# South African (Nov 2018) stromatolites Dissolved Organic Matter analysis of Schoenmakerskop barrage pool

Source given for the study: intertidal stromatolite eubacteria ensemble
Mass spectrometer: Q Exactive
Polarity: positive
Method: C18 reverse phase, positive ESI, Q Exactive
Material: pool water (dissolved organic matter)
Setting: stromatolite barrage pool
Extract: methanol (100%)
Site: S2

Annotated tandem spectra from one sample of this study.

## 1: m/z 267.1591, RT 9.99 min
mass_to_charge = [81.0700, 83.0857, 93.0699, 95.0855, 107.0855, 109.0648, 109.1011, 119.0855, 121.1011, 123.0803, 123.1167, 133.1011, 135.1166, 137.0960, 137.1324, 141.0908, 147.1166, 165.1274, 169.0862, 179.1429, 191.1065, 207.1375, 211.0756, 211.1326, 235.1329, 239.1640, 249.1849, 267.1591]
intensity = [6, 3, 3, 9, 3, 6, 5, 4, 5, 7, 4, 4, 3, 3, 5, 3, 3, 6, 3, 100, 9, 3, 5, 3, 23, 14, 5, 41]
Ion formula C15H23O4+; adduct and structure open. Confidence 1.00.

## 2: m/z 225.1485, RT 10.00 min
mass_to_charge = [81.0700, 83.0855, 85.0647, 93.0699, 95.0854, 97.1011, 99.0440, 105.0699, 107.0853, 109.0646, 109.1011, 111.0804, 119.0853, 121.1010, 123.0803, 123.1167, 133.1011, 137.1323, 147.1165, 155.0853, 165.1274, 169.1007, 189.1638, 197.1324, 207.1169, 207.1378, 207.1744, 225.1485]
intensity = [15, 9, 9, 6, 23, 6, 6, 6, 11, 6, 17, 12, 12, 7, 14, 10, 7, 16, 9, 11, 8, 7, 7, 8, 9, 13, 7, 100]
Ion formula C13H21O3+; adduct and structure open. Confidence 1.00.

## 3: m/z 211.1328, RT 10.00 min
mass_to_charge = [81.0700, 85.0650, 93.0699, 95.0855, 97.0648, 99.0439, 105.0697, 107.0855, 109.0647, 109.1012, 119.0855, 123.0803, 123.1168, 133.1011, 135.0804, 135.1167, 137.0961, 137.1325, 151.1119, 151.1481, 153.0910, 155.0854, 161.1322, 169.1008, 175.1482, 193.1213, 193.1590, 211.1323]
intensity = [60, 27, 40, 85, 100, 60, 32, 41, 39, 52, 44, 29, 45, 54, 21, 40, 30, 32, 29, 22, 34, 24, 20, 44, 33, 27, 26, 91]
Ion formula C12H19O3+; adduct and structure open. Confidence 1.00.
